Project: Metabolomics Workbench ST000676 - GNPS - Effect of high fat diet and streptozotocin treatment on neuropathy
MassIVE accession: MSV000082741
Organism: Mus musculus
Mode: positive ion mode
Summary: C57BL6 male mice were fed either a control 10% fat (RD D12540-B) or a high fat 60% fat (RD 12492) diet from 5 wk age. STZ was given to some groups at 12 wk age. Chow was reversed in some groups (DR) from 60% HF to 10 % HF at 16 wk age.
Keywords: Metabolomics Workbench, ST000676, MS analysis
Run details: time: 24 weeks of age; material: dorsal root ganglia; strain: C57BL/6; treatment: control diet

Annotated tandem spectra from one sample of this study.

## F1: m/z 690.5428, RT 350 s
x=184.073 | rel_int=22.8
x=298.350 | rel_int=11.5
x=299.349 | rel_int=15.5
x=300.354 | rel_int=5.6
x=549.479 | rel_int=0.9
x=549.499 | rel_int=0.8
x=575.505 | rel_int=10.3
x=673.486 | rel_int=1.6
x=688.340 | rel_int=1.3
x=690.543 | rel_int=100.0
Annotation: [M+H]+ of PC O-30:1, C38H76NO7P (rule-based lipid annotation).

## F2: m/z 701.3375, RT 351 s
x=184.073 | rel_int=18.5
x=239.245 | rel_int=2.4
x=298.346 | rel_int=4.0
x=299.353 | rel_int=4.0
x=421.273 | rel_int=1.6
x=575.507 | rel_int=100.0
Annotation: No confident match or formula.

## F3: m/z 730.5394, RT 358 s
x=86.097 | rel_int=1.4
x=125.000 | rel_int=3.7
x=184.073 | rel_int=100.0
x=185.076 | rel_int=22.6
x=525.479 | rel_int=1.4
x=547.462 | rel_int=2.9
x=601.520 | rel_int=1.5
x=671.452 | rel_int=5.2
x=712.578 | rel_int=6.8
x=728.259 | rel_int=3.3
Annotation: phosphatidylcholine; PC 32:2; C40H76NO8P; [M+H]+.

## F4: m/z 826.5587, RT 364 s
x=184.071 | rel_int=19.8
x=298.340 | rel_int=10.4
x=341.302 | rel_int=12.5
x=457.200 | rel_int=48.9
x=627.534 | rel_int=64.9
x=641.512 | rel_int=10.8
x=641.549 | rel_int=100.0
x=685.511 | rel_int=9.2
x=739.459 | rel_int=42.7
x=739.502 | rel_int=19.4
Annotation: Peaks explained: 641.549 C42H73O4+, 627.534 C41H71O4+, 457.200 C22H34O8P+. Fragments are those of a phosphatidylserine. Mass fits PS 39:4, C45H80NO10P, as [M+H]+.

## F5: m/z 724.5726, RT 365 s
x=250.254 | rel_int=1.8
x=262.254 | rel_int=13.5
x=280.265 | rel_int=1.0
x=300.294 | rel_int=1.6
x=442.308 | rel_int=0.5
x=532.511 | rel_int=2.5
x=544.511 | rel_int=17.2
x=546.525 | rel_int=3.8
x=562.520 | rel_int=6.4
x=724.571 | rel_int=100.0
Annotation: Fragment formulas: 562.520 C36H68NO3+, 546.525 C36H68NO2+, 544.511 C36H66NO2+, 532.511 C35H66NO2+, 262.254 C18H32N+, 250.254 C17H32N+. The ion is C42H78NO8+. Likely class: Sphingolipids.

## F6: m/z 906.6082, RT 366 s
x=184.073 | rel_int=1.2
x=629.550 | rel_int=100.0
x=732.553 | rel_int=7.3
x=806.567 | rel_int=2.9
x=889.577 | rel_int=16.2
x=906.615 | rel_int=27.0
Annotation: Assigned ions: 889.577 C47H86O13P+, 732.553 C40H79NO8P+, 629.550 C41H73O4+. Fragments are those of a phosphatidylinositol. Mass fits PI 38:3, C47H85O13P, as [M+NH4]+. Sum composition; the individual chains are not resolved.

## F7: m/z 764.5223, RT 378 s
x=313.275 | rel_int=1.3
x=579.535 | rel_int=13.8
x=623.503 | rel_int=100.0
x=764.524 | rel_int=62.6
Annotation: The ion is C43H75NO8P+.

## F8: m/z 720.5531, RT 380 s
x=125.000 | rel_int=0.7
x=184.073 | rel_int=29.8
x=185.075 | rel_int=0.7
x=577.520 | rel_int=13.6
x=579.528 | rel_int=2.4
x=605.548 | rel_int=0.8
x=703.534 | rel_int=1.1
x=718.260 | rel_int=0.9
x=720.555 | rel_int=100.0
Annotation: Assigned ions: 577.520 C37H69O4+, 184.073 C5H15NO4P+. The ion is C39H79NO8P+. Likely class: Glycerophospholipids.

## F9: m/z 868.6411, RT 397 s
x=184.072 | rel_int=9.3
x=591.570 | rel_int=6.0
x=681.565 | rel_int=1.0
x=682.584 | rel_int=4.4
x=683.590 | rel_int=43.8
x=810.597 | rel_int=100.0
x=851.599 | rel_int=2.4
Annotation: Unassigned.

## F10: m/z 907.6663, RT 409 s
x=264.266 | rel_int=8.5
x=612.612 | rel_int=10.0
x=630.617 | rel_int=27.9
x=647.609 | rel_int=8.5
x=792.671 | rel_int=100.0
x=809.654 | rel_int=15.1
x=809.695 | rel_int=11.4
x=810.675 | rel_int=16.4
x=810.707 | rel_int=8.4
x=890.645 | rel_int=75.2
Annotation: Assigned ions: 809.695 C48H93N2O7+, 792.671 C45H94NO7S+, 647.609 C41H79N2O3+, 630.617 C42H80NO2+, 612.612 C39H82NOS+. C48H95N2O11S+; most likely C48H91NO11S as [M+NH4]+. No structure assigned. Likely class: Sphingolipids.

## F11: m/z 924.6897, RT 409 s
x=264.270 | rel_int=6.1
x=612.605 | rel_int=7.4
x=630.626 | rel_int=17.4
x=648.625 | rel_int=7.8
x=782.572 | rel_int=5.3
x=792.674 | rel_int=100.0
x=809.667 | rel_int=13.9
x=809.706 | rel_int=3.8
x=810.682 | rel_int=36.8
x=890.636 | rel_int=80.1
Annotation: The ion is C48H98N3O11S+. This ion alone may not settle the call.

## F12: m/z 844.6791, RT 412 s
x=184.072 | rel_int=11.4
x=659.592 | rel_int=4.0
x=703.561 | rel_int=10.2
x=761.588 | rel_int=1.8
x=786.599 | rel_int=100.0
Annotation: Peaks explained: 786.599 C44H85NO8P+, 703.561 C40H80O7P+, 184.072 C5H15NO4P+. C48H95NO8P+; most likely C48H94NO8P as [M+H]+. No structure assigned.

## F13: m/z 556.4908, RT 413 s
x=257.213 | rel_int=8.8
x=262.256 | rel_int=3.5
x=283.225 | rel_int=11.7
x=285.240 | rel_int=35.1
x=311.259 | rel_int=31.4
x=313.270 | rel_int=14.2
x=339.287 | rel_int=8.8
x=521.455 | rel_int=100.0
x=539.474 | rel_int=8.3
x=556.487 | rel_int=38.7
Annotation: Fragments: 521.455 C33H61O4+, 311.259 C19H35O3+. DG 30:1, C33H62O5, [M+NH4]+; diacylglycerol by its class-specific fragments.

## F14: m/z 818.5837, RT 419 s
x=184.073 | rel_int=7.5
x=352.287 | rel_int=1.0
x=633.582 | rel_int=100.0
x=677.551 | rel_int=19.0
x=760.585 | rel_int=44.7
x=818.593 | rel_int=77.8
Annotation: Fragments: 760.585 C42H83NO8P+, 633.582 C41H77O4+, 184.073 C5H15NO4P+. C44H85NO10P+; most likely C44H84NO10P as [M+H]+. No structure assigned. Likely class: Glycerophospholipids.

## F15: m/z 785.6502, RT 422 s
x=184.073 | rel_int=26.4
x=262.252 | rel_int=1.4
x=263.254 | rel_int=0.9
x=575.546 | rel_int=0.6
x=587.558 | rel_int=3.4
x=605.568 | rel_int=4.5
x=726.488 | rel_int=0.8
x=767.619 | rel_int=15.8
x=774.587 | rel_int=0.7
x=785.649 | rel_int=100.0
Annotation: Fragment formulas: 605.568 C43H73O+, 262.252 C18H32N+, 184.073 C5H15NO4P+. Level 3: SM 40:2;O2 | C45H89N2O6P | [M+H]+. Only the total of carbons and double bonds is known.

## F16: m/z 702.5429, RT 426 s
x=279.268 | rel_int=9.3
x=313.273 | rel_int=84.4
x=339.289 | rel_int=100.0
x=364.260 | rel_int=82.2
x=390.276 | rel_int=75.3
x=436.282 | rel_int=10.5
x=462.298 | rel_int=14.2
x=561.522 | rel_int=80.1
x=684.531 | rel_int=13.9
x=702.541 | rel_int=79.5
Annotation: Main product ions: 561.522 C37H69O3+, 364.260 C18H39NO4P+, 339.289 C21H39O3+, 313.273 C19H37O3+. The ion is C39H77NO7P+. Likely class: Glycerophospholipids.

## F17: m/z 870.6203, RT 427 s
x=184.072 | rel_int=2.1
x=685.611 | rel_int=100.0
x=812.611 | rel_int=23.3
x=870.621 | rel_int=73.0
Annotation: The ion is C48H89NO10P+. Likely class: Glycerophospholipids.

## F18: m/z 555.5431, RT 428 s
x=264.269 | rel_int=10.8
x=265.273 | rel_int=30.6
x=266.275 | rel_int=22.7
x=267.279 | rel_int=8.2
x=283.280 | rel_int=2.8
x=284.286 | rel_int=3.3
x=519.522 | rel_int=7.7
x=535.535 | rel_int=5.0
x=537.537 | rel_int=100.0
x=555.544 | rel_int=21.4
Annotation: Not annotated.

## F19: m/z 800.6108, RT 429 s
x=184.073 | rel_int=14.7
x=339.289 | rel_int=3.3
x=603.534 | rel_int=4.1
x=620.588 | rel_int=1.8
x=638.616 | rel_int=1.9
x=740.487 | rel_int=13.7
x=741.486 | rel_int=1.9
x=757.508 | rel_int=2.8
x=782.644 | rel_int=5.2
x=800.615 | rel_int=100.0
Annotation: Assigned ions: 603.534 C39H71O4+, 184.073 C5H15NO4P+. The ion is C45H87NO8P+. Likely class: Glycerophospholipids.

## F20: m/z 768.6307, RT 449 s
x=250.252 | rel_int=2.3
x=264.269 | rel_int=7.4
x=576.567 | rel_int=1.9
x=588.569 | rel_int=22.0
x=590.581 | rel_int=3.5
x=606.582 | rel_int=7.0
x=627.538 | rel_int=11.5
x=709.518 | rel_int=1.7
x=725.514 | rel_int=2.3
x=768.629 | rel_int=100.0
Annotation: Assigned ions: 606.582 C39H76NO3+, 588.569 C39H74NO2+, 264.269 C18H34N+. hexosylceramide; HexCer 39:2;O2; C45H85NO8; [M+H]+.

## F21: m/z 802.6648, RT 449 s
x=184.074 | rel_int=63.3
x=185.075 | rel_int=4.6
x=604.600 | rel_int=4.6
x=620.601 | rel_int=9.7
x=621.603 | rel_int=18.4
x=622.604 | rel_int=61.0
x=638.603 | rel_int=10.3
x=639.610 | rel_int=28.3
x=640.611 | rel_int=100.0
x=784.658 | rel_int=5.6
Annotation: Peaks explained: 784.658 C46H91NO6P+, 639.610 C44H79O2+, 184.074 C5H15NO4P+. [M+H]+ of PC O-38:1, C46H92NO7P (rule-based lipid annotation).

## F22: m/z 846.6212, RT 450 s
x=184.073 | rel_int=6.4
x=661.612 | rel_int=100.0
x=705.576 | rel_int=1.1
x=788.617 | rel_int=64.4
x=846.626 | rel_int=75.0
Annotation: Main product ions: 788.617 C44H87NO8P+, 661.612 C43H81O4+, 184.073 C5H15NO4P+. C46H89NO10P+; most likely C46H88NO10P as [M+H]+. No structure assigned.

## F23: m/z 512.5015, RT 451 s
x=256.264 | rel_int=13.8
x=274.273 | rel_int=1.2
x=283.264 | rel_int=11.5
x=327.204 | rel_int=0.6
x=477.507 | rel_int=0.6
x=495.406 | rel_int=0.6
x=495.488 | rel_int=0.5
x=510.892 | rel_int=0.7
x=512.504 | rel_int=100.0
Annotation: Main product ions: 283.264 C18H35O2+, 274.273 C16H36NO2+, 256.264 C16H34NO+. The ion is C32H66NO3+.

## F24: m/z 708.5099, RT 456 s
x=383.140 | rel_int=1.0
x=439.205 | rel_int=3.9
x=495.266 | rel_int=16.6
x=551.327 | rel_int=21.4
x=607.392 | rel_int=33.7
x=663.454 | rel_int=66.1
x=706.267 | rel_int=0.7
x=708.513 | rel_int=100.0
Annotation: Unassigned.

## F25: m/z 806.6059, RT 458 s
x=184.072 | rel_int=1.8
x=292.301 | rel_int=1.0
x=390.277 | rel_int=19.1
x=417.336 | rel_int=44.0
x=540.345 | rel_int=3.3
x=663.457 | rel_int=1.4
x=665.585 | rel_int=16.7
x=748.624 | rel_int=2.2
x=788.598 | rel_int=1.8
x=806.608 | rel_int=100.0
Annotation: Peaks explained: 540.345 C29H51NO6P+, 417.336 C27H45O3+. C47H85NO7P+; most likely C47H84NO7P as [M+H]+. No structure assigned. Likely class: Glycerophospholipids.

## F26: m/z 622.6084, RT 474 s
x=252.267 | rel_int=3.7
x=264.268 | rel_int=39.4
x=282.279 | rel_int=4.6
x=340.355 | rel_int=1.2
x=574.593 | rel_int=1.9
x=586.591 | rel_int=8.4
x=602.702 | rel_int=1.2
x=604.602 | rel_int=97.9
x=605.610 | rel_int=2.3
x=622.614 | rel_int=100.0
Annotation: The ion is C40H80NO3+. Likely class: Sphingolipids.

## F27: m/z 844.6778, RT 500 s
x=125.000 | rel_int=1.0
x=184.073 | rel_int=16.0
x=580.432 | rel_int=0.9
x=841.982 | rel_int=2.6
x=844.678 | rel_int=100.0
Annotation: Assigned ions: 580.432 C30H63NO7P+, 184.073 C5H15NO4P+, 125.000 C2H6O4P+. C48H95NO8P+; most likely C48H94NO8P as [M+H]+. No structure assigned. Likely class: Glycerophospholipids.

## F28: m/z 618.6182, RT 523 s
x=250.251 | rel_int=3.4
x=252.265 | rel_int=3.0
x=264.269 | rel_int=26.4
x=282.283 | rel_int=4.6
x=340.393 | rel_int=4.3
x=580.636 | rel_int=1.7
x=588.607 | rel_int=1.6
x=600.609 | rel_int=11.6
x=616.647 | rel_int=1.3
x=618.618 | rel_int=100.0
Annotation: Fragments: 600.609 C41H78NO+, 588.607 C40H78NO+, 340.393 C23H50N+, 264.269 C18H34N+. The ion is C41H80NO2+.

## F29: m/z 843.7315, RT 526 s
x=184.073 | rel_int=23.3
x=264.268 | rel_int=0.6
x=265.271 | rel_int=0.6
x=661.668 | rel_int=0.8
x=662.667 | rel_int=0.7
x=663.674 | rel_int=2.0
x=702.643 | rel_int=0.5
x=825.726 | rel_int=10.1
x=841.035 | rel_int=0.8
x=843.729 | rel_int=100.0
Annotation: Fragment formulas: 825.726 C49H98N2O5P+, 184.073 C5H15NO4P+. Level 3: SM 44:1;O2 | C49H99N2O6P | [M+H]+. Only the total of carbons and double bonds is known.

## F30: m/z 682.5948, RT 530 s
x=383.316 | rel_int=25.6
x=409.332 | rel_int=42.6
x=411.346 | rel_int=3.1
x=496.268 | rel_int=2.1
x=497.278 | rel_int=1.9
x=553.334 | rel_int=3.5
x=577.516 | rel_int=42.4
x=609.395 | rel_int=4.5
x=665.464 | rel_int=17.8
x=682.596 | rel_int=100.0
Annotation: Peaks explained: 577.516 C37H69O4+, 409.332 C25H45O4+. C41H80NO6+; most likely C41H76O6 as [M+NH4]+. No structure assigned.

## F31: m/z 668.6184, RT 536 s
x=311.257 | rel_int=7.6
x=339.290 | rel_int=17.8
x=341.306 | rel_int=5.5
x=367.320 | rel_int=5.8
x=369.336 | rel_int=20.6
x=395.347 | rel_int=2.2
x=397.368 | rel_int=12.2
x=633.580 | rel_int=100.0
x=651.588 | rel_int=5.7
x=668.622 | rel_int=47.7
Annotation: Assigned ions: 633.580 C41H77O4+, 397.368 C25H49O3+, 369.336 C23H45O3+, 339.290 C21H39O3+. Fragments are those of a diacylglycerol. Mass fits DG 38:1, C41H78O5, as [M+NH4]+.

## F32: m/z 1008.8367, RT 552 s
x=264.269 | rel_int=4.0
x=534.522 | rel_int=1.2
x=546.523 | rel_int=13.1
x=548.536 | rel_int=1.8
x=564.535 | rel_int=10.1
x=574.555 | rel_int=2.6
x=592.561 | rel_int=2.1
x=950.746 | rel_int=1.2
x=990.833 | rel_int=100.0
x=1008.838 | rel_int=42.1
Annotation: Assigned ions: 990.833 C60H112NO9+, 564.535 C36H70NO3+, 264.269 C18H34N+. C60H114NO10+; most likely C60H113NO10 as [M+H]+. No structure assigned. Likely class: Sphingolipids.
Structure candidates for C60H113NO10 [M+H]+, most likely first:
- CCCCCCC=CCCCCCCCCCC(=O)OC1C(OCC(NC(=O)C(O)CCCCCCCCCCCCCCCC)C(O)C=CCCCCCCCCCCCCC)OC(CO)C(O)C1O, p=0.50
- other, p=0.50

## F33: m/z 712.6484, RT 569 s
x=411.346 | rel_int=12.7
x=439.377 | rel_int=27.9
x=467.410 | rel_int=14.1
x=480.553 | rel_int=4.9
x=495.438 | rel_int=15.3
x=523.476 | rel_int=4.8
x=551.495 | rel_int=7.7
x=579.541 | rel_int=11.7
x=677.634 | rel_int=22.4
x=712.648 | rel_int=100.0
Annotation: Main product ions: 495.438 C31H59O4+, 467.410 C29H55O4+, 439.377 C27H51O4+. The ion is C43H86NO6+. Likely class: Glycerolipids.

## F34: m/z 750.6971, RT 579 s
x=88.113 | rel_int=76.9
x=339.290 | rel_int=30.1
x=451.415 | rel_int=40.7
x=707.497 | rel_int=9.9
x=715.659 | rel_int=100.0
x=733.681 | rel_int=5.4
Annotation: Fragment formulas: 715.659 C47H87O4+, 451.415 C29H55O3+, 339.290 C21H39O3+. The ion is C47H92NO5+. Likely class: Glycerolipids.

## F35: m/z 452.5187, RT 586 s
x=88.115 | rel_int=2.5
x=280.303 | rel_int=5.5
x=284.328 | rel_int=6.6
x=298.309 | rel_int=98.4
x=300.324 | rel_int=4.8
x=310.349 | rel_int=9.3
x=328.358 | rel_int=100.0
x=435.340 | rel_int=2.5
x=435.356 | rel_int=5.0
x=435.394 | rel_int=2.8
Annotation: No annotation.

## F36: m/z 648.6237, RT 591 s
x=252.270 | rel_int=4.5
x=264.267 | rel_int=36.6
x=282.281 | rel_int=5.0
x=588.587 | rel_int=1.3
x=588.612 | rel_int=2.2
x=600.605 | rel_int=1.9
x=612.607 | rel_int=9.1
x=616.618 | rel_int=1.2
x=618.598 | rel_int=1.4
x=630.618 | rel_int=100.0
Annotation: Assigned ions: 630.618 C42H80NO2+, 264.267 C18H34N+. C42H82NO3+; most likely C42H81NO3 as [M+H]+. No structure assigned. Likely class: Sphingolipids.

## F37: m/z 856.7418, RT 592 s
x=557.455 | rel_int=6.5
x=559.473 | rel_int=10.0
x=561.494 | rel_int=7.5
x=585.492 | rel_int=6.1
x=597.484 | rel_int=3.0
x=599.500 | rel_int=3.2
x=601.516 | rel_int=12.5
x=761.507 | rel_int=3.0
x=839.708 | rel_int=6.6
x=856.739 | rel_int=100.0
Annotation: Assigned ions: 601.516 C39H69O4+, 559.473 C36H63O4+. The ion is C54H98NO6+. Likely class: Glycerolipids.

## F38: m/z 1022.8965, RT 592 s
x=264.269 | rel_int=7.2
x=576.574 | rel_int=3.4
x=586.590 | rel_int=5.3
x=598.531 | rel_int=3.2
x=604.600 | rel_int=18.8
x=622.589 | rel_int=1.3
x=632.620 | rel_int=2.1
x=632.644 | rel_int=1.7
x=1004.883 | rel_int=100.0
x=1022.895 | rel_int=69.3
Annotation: Fragment formulas: 1004.883 C62H118NO8+, 604.600 C40H78NO2+, 586.590 C40H76NO+, 264.269 C18H34N+. C62H120NO9+; most likely C62H119NO9 as [M+H]+. No structure assigned. Likely class: Sphingolipids.
Structure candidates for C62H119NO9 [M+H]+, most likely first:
- CCCCCCCCCCCCCC=CC(O)C(COC1OC(CO)C(O)C(O)C1OC(=O)CCCCCCCCCCCCCCC)NC(=O)CCCCCCCCCCCCCCCCCCCCC (in silico), p=0.20
- CCCCCCCCCCCCCC=CC(O)C(COC1OC(COC(=O)CCCCCCCCCCCCCCC)C(O)C(O)C1O)NC(=O)CCCCCCCCCCCCCCCCCCCCC (in silico), p=0.04
- other, p=0.76
